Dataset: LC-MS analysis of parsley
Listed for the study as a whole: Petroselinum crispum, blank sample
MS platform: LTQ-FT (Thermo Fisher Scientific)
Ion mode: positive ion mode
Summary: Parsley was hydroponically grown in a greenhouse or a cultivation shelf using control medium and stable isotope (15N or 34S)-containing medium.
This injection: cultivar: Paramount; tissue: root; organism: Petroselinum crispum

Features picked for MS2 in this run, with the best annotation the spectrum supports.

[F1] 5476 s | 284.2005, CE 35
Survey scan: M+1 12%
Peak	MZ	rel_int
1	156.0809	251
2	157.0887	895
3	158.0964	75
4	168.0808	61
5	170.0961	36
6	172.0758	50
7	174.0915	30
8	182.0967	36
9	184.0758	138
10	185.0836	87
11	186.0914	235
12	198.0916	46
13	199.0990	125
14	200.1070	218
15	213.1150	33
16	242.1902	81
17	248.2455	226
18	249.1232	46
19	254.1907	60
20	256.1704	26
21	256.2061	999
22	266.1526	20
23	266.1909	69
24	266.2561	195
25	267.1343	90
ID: Fragments: 256.2061 C18H26N+, 186.0914 C12H12NO+, 156.0809 C11H10N+. Composition C19H26NO+; not identified further. Confidence 0.94.

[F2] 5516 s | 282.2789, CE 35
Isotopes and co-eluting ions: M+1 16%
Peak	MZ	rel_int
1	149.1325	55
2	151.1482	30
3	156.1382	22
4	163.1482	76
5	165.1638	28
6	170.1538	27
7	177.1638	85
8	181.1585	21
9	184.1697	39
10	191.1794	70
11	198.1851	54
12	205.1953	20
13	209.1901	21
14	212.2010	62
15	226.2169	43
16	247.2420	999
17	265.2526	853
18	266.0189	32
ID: Composition C18H36NO+; not identified further. Confidence 1.00.

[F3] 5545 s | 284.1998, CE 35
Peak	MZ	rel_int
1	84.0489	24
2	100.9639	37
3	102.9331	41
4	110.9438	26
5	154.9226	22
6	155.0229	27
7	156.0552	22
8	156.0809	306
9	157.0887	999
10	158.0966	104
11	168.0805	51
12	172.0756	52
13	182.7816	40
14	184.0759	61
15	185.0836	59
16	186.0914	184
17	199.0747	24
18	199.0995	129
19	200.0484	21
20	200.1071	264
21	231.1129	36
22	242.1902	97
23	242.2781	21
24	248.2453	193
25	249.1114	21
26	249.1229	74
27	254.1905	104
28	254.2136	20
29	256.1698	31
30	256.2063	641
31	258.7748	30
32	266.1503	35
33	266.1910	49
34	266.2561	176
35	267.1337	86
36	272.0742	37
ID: Composition C19H26NO+; not identified further. Confidence 0.94.

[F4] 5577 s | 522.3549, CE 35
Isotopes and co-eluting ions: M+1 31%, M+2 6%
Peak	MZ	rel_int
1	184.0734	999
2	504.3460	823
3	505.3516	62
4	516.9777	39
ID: Fragment formulas: 504.3460 C26H51NO6P+, 184.0734 C5H15NO4P+. Composition C26H53NO7P+; not identified further. Class: Glycerophospholipids. Confidence 1.00.

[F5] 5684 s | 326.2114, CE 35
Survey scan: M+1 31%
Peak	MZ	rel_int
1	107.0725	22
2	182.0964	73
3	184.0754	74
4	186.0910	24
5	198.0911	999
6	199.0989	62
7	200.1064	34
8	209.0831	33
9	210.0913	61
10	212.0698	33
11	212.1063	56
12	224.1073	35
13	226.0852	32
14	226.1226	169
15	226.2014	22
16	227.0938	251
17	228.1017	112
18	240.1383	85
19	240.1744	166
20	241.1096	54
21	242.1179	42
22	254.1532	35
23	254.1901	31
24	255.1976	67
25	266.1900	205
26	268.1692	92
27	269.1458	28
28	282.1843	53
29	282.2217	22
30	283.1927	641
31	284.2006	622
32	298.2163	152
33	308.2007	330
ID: C21H28NO2+; most likely C21H27NO2 as [M+H]+. No structure assigned. Confidence 0.93.

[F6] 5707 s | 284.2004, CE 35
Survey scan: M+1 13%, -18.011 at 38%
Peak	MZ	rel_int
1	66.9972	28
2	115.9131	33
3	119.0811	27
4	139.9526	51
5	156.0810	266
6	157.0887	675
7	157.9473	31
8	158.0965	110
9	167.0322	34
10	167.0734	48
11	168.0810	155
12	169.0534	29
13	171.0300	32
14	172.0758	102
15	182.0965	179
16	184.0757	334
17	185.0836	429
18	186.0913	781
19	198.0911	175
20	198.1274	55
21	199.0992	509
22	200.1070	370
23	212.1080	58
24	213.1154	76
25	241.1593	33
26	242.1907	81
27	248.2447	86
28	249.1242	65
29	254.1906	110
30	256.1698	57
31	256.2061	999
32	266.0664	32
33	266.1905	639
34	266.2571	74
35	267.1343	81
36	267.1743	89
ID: Best formula C19H25NO as [M+H]+; not identified further.

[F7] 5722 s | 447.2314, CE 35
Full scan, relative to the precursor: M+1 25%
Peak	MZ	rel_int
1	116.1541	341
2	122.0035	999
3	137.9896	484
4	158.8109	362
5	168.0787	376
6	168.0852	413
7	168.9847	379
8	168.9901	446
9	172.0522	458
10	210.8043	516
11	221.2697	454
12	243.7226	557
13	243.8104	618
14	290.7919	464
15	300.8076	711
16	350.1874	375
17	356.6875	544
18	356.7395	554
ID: Unknown.

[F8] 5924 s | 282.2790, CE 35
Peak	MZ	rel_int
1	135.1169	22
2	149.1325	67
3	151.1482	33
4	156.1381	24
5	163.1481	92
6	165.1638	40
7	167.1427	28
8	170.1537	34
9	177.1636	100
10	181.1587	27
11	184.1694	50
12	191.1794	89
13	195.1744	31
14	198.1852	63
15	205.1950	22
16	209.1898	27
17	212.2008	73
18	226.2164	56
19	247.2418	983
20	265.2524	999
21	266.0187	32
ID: Composition C18H36NO+; not identified further. Confidence 1.00.

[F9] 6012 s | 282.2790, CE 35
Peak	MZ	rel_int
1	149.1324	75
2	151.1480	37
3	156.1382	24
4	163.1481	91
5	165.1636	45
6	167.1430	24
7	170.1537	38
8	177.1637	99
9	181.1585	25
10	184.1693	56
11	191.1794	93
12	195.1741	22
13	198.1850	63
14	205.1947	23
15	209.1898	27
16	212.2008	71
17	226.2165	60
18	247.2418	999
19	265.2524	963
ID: Composition C18H36NO+; not identified further. Confidence 1.00.

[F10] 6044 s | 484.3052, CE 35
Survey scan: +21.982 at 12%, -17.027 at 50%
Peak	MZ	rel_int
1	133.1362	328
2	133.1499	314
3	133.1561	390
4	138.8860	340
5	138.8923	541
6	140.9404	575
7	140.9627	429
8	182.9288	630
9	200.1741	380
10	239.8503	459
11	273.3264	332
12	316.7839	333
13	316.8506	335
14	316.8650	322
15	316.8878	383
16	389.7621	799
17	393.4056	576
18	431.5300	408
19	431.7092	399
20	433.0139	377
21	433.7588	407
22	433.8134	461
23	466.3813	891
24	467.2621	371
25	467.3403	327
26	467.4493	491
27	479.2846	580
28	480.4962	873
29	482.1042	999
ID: No annotation.

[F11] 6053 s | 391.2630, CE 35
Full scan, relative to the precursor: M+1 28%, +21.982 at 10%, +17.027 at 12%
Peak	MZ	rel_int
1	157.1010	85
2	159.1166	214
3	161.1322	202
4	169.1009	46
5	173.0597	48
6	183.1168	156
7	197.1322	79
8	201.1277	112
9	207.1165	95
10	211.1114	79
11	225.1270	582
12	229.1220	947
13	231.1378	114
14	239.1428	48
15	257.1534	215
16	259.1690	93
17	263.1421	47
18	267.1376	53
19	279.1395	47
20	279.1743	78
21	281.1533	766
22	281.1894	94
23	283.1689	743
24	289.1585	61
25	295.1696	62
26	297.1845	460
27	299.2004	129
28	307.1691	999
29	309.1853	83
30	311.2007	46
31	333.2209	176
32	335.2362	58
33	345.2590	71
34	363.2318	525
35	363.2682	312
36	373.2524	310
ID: Peaks explained: 307.1691 C21H23O2+, 281.1533 C19H21O2+, 229.1220 C15H17O2+. Tentative composition C27H35O2+. Confidence 0.72.

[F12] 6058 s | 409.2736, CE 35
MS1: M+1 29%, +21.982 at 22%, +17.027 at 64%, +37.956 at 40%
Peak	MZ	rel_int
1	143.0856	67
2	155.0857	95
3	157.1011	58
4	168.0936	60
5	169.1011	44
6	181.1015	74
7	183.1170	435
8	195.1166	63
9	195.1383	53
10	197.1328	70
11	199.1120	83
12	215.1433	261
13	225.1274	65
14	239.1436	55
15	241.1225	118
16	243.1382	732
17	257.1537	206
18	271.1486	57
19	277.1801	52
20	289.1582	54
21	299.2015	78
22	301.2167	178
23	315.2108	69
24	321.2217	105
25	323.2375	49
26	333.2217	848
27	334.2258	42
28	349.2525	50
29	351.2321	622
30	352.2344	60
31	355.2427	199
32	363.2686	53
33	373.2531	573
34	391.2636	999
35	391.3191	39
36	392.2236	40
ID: Composition C27H37O3+; not identified further. Confidence 0.94.

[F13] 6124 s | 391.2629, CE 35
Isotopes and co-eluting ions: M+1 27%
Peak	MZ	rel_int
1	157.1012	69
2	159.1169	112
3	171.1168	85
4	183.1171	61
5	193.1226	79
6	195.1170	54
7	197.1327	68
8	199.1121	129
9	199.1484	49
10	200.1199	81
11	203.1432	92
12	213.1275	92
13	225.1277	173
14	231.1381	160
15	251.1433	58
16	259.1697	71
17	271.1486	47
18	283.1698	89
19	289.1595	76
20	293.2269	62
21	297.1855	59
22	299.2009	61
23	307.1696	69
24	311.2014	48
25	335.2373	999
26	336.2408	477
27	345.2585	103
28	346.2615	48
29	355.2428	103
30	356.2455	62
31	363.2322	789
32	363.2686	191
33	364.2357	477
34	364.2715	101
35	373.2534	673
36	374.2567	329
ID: Tentative composition C27H35O2+. Confidence 0.72.

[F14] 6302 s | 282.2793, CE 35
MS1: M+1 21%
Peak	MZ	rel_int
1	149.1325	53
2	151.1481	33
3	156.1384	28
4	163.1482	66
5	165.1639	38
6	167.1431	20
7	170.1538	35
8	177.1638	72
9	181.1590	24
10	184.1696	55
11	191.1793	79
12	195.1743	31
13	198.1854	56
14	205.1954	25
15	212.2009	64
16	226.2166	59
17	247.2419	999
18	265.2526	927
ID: Main product ions: 265.2526 C18H33O+, 247.2419 C18H31+, 226.2166 C14H28NO+, 212.2009 C13H26NO+. Composition C18H36NO+; not identified further. Confidence 1.00.
